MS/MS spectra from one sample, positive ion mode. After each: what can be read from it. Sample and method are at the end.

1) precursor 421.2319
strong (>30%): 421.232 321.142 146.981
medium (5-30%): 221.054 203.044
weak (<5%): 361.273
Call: Ion C18H39NaO7P+, likely [M+Na]+ of C18H39O7P; structure open. Class: Organic phosphoric acids and derivatives. (p = 0.98). Eluted at 9.6 min.
Structure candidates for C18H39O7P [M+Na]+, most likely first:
- Tri(butoxyethyl)phosphate, CCCCOCCOP(=O)(OCCOCCCC)OCCOCCCC (0.17)
- none of these (0.83)
Peaks:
- m/z 421.232 C18H39NaO7P+ precursor
- m/z 321.142 C12H27NaO6P+
- m/z 221.054 C6H15NaO5P+
- m/z 203.044 C6H13NaO4P+
- m/z 146.981 C2H5NaO4P+

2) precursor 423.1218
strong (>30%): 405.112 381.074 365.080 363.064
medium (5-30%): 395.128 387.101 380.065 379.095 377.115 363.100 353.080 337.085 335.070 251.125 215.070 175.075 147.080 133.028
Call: Composition C27H19O5+; not identified further. (p = 0.97). Eluted at 8.2 min.
Peaks:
- m/z 405.112 C27H17O4+ (loss of H2O)
- m/z 395.128 C26H19O4+ (loss of CO)
- m/z 387.101 C27H15O3+ (loss of 2 H2O)
- m/z 381.074 C24H13O5+ (loss of C3H6)
- m/z 379.095 C25H15O4+ (loss of C2H4O)
- m/z 377.115 C26H17O3+ (loss of CH2O2)
- m/z 365.080 C24H13O4+ (loss of C3H6O)
- m/z 363.100 C25H15O3+ (loss of C2H4O2)
- m/z 353.080 C23H13O4+ (loss of C4H6O)
- m/z 337.085 C23H13O3+ (loss of C4H6O2)
- m/z 215.070 C13H11O3+
- m/z 175.075 C11H11O2+
- m/z 133.028 C8H5O2+

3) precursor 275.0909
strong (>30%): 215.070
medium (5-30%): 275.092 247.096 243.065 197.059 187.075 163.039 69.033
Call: Composition C15H15O5+; not identified further. (p = 1.00). Eluted at 6.5 min.
Peaks:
- m/z 275.092 C15H15O5+ precursor
- m/z 247.096 C14H15O4+ (loss of CO)
- m/z 243.065 C14H11O4+ (loss of CH4O)
- m/z 215.070 C13H11O3+ (loss of C2H4O2)
- m/z 197.059 C13H9O2+ (loss of C2H6O3)
- m/z 187.075 C12H11O2+ (loss of C3H4O3)
- m/z 163.039 C9H7O3+
- m/z 69.033 C4H5O+

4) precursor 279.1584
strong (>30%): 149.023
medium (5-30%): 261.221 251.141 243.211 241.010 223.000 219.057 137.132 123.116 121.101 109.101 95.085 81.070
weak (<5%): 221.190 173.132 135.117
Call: Ion C16H23O4+, likely [M+H]+ of C16H22O4; structure open. Class: Benzene and substituted derivatives. (p = 0.95). Eluted at 9.7 min.
Structure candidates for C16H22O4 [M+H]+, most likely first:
- Octyl hydrogen phthalate, CCCCCCCCOC(=O)c1ccccc1C(=O)O (0.24)
- Dibutyl phthalate, CCCCOC(=O)c1ccccc1C(=O)OCCCC (0.09)
- 1-O-butyl 2-O-tert-butyl benzene-1,2-dicarboxylate, CCCCOC(=O)c1ccccc1C(=O)OC(C)(C)C (0.05)
- none of these (0.62)
Peaks:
- m/z 173.132 C13H17+
- m/z 149.023 C8H5O3+
- m/z 137.132 C10H17+
- m/z 135.117 C10H15+
- m/z 123.116 C9H15+
- m/z 121.101 C9H13+
- m/z 109.101 C8H13+
- m/z 95.085 C7H11+
- m/z 81.070 C6H9+

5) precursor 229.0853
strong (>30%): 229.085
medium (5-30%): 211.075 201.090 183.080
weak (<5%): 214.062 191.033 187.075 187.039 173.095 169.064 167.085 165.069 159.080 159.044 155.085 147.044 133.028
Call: Composition C14H13O3+; not identified further. (p = 1.00). Eluted at 7.7 min.
Peaks:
- m/z 229.085 C14H13O3+ precursor
- m/z 211.075 C14H11O2+ (loss of H2O)
- m/z 201.090 C13H13O2+ (loss of CO)
- m/z 187.075 C12H11O2+ (loss of C2H2O)
- m/z 187.039 C11H7O3+ (loss of C3H6)
- m/z 183.080 C13H11O+ (loss of CH2O2)
- m/z 173.095 C12H13O+ (loss of C2O2)
- m/z 169.064 C12H9O+ (loss of C2H4O2)
- m/z 167.085 C13H11+ (loss of CH2O3)
- m/z 165.069 C13H9+ (loss of CH2O2 + H2O)
- m/z 159.080 C11H11O+ (loss of C3H2O2)
- m/z 159.044 C10H7O2+ (loss of C4H6O)
- m/z 155.085 C12H11+ (loss of C2H2O3)
- m/z 147.044 C9H7O2+ (loss of C5H6O)
- m/z 133.028 C8H5O2+ (loss of C6H8O)

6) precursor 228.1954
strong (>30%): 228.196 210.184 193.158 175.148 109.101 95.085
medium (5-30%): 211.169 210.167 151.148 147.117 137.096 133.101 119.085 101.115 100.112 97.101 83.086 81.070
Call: Composition C13H26NO2+; not identified further. Class: Fatty Acyls. (p = 1.00). Eluted at 10.7 min.
Peaks:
- m/z 228.196 C13H26NO2+ precursor
- m/z 211.169 C13H23O2+ (loss of NH3)
- m/z 210.184 C13H24NO+ (loss of H2O)
- m/z 193.158 C13H21O+ (loss of H2O + NH3)
- m/z 175.148 C13H19+ (loss of 2 H2O + NH3)
- m/z 151.148 C11H19+ (loss of C2H7NO2)
- m/z 147.117 C11H15+ (loss of C2H11NO2)
- m/z 133.101 C10H13+ (loss of C3H13NO2)
- m/z 119.085 C9H11+
- m/z 109.101 C8H13+
- m/z 100.112 C6H14N+
- m/z 97.101 C7H13+
- m/z 95.085 C7H11+
- m/z 83.086 C6H11+
- m/z 81.070 C6H9+

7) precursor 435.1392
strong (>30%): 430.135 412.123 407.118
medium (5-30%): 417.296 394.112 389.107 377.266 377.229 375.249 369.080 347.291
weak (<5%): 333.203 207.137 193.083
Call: No annotation. Eluted at 9.1 min.

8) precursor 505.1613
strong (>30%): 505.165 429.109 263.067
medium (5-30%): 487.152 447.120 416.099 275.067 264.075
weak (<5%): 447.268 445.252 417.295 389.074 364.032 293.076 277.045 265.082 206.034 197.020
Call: No confident match or formula. Eluted at 8.7 min.

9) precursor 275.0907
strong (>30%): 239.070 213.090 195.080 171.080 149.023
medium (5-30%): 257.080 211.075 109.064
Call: Ion C15H15O5+, likely [M+H]+ of C15H14O5; structure open. (p = 0.81). Eluted at 6.3 min.
Peaks:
- m/z 257.080 C15H13O4+ (loss of H2O)
- m/z 239.070 C15H11O3+ (loss of 2 H2O)
- m/z 213.090 C14H13O2+ (loss of CH2O3)
- m/z 211.075 C14H11O2+ (loss of CH2O2 + H2O)
- m/z 195.080 C14H11O+ (loss of CH4O4)
- m/z 171.080 C12H11O+
- m/z 149.023 C8H5O3+
- m/z 109.064 C7H9O+

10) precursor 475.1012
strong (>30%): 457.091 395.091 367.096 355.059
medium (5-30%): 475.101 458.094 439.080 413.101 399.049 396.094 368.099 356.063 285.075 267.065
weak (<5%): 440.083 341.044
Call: Composition C26H19O9+; not identified further. (p = 0.97). Eluted at 7.4 min.
Peaks:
- m/z 475.101 C26H19O9+ precursor
- m/z 457.091 C26H17O8+ (loss of H2O)
- m/z 439.080 C26H15O7+ (loss of 2 H2O)
- m/z 413.101 C25H17O6+ (loss of CH2O3)
- m/z 395.091 C25H15O5+ (loss of CH4O4)
- m/z 367.096 C24H15O4+
- m/z 285.075 C16H13O5+
- m/z 267.065 C16H11O4+

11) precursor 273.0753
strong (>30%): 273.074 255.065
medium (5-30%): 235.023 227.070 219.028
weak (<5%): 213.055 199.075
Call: Ion C15H13O5+, likely [M+H]+ of C15H12O5; structure open. (p = 0.83). Eluted at 6.8 min.
Peaks:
- m/z 273.074 C15H13O5+ precursor
- m/z 255.065 C15H11O4+ (loss of H2O)
- m/z 227.070 C14H11O3+ (loss of CH2O2)
- m/z 219.028 C11H7O5+ (loss of C4H6)
- m/z 213.055 C13H9O3+ (loss of C2H4O2)
- m/z 199.075 C13H11O2+ (loss of C2H2O3)

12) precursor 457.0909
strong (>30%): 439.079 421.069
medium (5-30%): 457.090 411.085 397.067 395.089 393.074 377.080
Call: Composition C26H17O8+; not identified further. (p = 0.99). Eluted at 8.1 min.
Peaks:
- m/z 457.090 C26H17O8+ precursor
- m/z 439.079 C26H15O7+ (loss of H2O)
- m/z 411.085 C25H15O6+ (loss of CH2O2)
- m/z 395.089 C25H15O5+ (loss of CH2O3)
- m/z 393.074 C25H13O5+ (loss of CH2O2 + H2O)
- m/z 377.080 C25H13O4+ (loss of CH4O4)

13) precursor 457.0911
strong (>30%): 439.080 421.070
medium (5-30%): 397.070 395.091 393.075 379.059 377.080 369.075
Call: Composition C26H17O8+; not identified further. (p = 0.99). Eluted at 8.7 min.
Peaks:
- m/z 439.080 C26H15O7+ (loss of H2O)
- m/z 397.070 C24H13O6+ (loss of C2H4O2)
- m/z 395.091 C25H15O5+ (loss of CH2O3)
- m/z 393.075 C25H13O5+ (loss of CH2O2 + H2O)
- m/z 377.080 C25H13O4+ (loss of CH4O4)
- m/z 369.075 C23H13O5+ (loss of C3H4O3)

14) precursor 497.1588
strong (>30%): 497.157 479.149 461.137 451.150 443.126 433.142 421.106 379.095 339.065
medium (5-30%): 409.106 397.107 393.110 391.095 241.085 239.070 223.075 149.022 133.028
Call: Ion C30H25O7+, likely [M+H]+ of C30H24O7; structure open. (p = 0.90). Eluted at 8.5 min.
Peaks:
- m/z 497.157 C30H25O7+ precursor
- m/z 479.149 C30H23O6+ (loss of H2O)
- m/z 461.137 C30H21O5+ (loss of 2 H2O)
- m/z 443.126 C30H19O4+ (loss of 3 H2O)
- m/z 433.142 C29H21O4+ (loss of CH2O2 + H2O)
- m/z 421.106 C27H17O5+ (loss of C3H8O2)
- m/z 409.106 C26H17O5+ (loss of C4H8O2)
- m/z 397.107 C25H17O5+
- m/z 393.110 C26H17O4+
- m/z 391.095 C26H15O4+
- m/z 379.095 C25H15O4+
- m/z 241.085 C15H13O3+
- m/z 239.070 C15H11O3+
- m/z 223.075 C15H11O2+
- m/z 149.022 C8H5O3+
- m/z 133.028 C8H5O2+

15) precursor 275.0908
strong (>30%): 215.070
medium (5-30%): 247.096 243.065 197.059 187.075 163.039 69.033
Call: Composition C15H15O5+; not identified further. (p = 1.00). Eluted at 6.5 min.
Peaks:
- m/z 247.096 C14H15O4+ (loss of CO)
- m/z 243.065 C14H11O4+ (loss of CH4O)
- m/z 215.070 C13H11O3+ (loss of C2H4O2)
- m/z 197.059 C13H9O2+ (loss of C2H6O3)
- m/z 187.075 C12H11O2+ (loss of C3H4O3)
- m/z 163.039 C9H7O3+
- m/z 69.033 C4H5O+

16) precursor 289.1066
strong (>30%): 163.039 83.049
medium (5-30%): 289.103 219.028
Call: Ion C16H17O5+, likely [M+H]+ of C16H16O5; structure open. (p = 0.76). Eluted at 6.4 min.
Peaks:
- m/z 289.103 C16H17O5+ precursor
- m/z 219.028 C11H7O5+ (loss of C5H10)
- m/z 163.039 C9H7O3+
- m/z 83.049 C5H7O+

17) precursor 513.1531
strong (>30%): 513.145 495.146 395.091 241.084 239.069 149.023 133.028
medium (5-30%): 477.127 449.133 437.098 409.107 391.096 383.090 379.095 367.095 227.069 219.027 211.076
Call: Unassigned. Eluted at 7.7 min.

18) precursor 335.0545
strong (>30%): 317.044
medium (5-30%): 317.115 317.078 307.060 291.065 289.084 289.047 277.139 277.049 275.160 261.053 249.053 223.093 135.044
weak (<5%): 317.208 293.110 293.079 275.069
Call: Composition C19H11O6+; not identified further. (p = 0.93). Eluted at 7.4 min.
Peaks:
- m/z 307.060 C18H11O5+ (loss of CO)
- m/z 291.065 C18H11O4+ (loss of CO2)
- m/z 277.049 C17H9O4+ (loss of C2H2O2)
- m/z 261.053 C17H9O3+ (loss of C2H2O3)
- m/z 249.053 C16H9O3+ (loss of C3H2O3)

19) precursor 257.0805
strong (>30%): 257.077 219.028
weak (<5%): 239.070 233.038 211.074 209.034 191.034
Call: No annotation. Eluted at 8.0 min.

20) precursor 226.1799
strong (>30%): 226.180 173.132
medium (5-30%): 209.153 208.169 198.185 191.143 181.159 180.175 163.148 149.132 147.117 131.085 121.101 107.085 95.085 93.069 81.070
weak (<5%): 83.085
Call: Composition C13H24NO2+; not identified further. (p = 1.00). Eluted at 10.7 min.
Peaks:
- m/z 226.180 C13H24NO2+ precursor
- m/z 209.153 C13H21O2+ (loss of NH3)
- m/z 208.169 C13H22NO+ (loss of H2O)
- m/z 198.185 C12H24NO+ (loss of CO)
- m/z 191.143 C13H19O+ (loss of H2O + NH3)
- m/z 181.159 C12H21O+ (loss of CH3NO)
- m/z 180.175 C12H22N+ (loss of CH2O2)
- m/z 173.132 C13H17+ (loss of 2 H2O + NH3)
- m/z 163.148 C12H19+ (loss of CH5NO2)
- m/z 149.132 C11H17+ (loss of C2H7NO2)
- m/z 147.117 C11H15+ (loss of C2H9NO2)
- m/z 131.085 C10H11+ (loss of C3H13NO2)
- m/z 121.101 C9H13+
- m/z 107.085 C8H11+
- m/z 95.085 C7H11+
- m/z 93.069 C7H9+
- m/z 83.085 C6H11+
- m/z 81.070 C6H9+

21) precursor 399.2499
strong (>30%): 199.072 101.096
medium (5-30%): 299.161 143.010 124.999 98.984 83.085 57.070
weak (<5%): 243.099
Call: Tentative: Tri(butoxyethyl)phosphate (C18H39O7P, [M+H]+), CCCCOCCOP(=O)(OCCOCCCC)OCCOCCCC, or a close isomer. (Organic phosphoric acids and derivatives). Eluted at 9.6 min.
Peaks:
- m/z 299.161 C12H28O6P+
- m/z 199.072 C6H16O5P+
- m/z 143.010 C2H8O5P+
- m/z 124.999 C2H6O4P+
- m/z 101.096 C6H13O+
- m/z 98.984 H4O4P+
- m/z 83.085 C6H11+
- m/z 57.070 C4H9+

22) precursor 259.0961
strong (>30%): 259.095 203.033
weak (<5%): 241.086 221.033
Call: Ion C15H15O4+, likely [M+H]+ of C15H14O4; structure open. (p = 0.86). Eluted at 8.3 min.
Peaks:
- m/z 259.095 C15H15O4+ precursor
- m/z 241.086 C15H13O3+ (loss of H2O)
- m/z 203.033 C11H7O4+ (loss of C4H8)

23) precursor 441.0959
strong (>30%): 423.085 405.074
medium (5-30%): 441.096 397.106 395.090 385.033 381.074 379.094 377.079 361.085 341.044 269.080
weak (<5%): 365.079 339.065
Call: Formula only (level 4): ion C26H17O7+; adduct uncertain. Eluted at 8.0 min.
Peaks:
- m/z 441.096 C26H17O7+ precursor
- m/z 423.085 C26H15O6+ (loss of H2O)
- m/z 397.106 C25H17O5+ (loss of CO2)
- m/z 395.090 C25H15O5+ (loss of CH2O2)
- m/z 381.074 C24H13O5+ (loss of C2H4O2)
- m/z 379.094 C25H15O4+ (loss of CH2O3)
- m/z 377.079 C25H13O4+ (loss of CH2O2 + H2O)
- m/z 365.079 C24H13O4+ (loss of C2H4O3)
- m/z 361.085 C25H13O3+ (loss of CH4O4)

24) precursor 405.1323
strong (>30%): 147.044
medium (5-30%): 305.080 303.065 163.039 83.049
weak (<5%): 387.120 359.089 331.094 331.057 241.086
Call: Composition C24H21O6+; not identified further. (p = 0.97). Eluted at 6.5 min.
Peaks:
- m/z 387.120 C24H19O5+ (loss of H2O)
- m/z 359.089 C22H15O5+ (loss of C2H6O)
- m/z 331.094 C21H15O4+ (loss of C3H6O2)
- m/z 305.080 C19H13O4+
- m/z 303.065 C19H11O4+
- m/z 241.086 C15H13O3+
- m/z 163.039 C9H7O3+
- m/z 147.044 C9H7O2+
- m/z 83.049 C5H7O+

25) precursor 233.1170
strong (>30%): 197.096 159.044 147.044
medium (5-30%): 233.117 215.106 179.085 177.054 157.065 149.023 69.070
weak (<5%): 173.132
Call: Composition C14H17O3+; not identified further. (p = 1.00). Eluted at 8.3 min.
Peaks:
- m/z 233.117 C14H17O3+ precursor
- m/z 215.106 C14H15O2+ (loss of H2O)
- m/z 197.096 C14H13O+ (loss of 2 H2O)
- m/z 179.085 C14H11+ (loss of 3 H2O)
- m/z 177.054 C10H9O3+ (loss of C4H8)
- m/z 159.044 C10H7O2+ (loss of C4H10O)
- m/z 157.065 C11H9O+ (loss of C3H8O2)
- m/z 149.023 C8H5O3+ (loss of C6H12)
- m/z 147.044 C9H7O2+ (loss of C5H10O)
- m/z 69.070 C5H9+

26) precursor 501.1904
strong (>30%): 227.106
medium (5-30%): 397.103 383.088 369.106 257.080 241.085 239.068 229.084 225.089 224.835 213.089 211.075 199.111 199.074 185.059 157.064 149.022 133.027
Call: Not annotated. Eluted at 9.0 min.

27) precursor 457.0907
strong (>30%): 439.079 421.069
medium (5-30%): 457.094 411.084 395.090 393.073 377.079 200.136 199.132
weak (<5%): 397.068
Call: Composition C26H17O8+; not identified further. (p = 0.99). Eluted at 7.1 min.
Peaks:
- m/z 457.094 C26H17O8+ precursor
- m/z 439.079 C26H15O7+ (loss of H2O)
- m/z 411.084 C25H15O6+ (loss of CH2O2)
- m/z 397.068 C24H13O6+ (loss of C2H4O2)
- m/z 395.090 C25H15O5+ (loss of CH2O3)
- m/z 393.073 C25H13O5+ (loss of CH2O2 + H2O)
- m/z 377.079 C25H13O4+ (loss of CH4O4)

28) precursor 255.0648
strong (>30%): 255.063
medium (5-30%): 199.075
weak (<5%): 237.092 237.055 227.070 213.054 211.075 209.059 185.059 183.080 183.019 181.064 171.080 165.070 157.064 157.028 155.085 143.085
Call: Composition C15H11O4+; not identified further. (p = 1.00). Eluted at 7.1 min.
Peaks:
- m/z 255.063 C15H11O4+ precursor
- m/z 227.070 C14H11O3+ (loss of CO)
- m/z 213.054 C13H9O3+ (loss of C2H2O)
- m/z 211.075 C14H11O2+ (loss of CO2)
- m/z 209.059 C14H9O2+ (loss of CH2O2)
- m/z 199.075 C13H11O2+ (loss of C2O2)
- m/z 185.059 C12H9O2+ (loss of C3H2O2)
- m/z 183.080 C13H11O+ (loss of C2O3)
- m/z 181.064 C13H9O+ (loss of C2H2O3)
- m/z 171.080 C12H11O+ (loss of C3O3)
- m/z 165.070 C13H9+ (loss of C2H2O4)
- m/z 157.064 C11H9O+ (loss of C4H2O3)
- m/z 155.085 C12H11+ (loss of C3O4)

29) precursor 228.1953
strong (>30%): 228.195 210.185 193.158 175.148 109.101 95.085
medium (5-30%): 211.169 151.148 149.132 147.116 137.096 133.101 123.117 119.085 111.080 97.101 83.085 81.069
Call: Composition C13H26NO2+; not identified further. Class: Fatty Acyls. (p = 1.00). Eluted at 7.1 min.
Peaks:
- m/z 228.195 C13H26NO2+ precursor
- m/z 211.169 C13H23O2+ (loss of NH3)
- m/z 210.185 C13H24NO+ (loss of H2O)
- m/z 193.158 C13H21O+ (loss of H2O + NH3)
- m/z 175.148 C13H19+ (loss of 2 H2O + NH3)
- m/z 151.148 C11H19+ (loss of C2H7NO2)
- m/z 149.132 C11H17+ (loss of C2H9NO2)
- m/z 147.116 C11H15+ (loss of C2H11NO2)
- m/z 133.101 C10H13+ (loss of C3H13NO2)
- m/z 123.117 C9H15+
- m/z 119.085 C9H11+
- m/z 111.080 C7H11O+
- m/z 109.101 C8H13+
- m/z 97.101 C7H13+
- m/z 95.085 C7H11+
- m/z 83.085 C6H11+
- m/z 81.069 C6H9+

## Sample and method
Source given for the study: environmental samples
Acquired on: LTQ Orbitrap Elite
Run details: material: sea spray aerosol on filter
Title: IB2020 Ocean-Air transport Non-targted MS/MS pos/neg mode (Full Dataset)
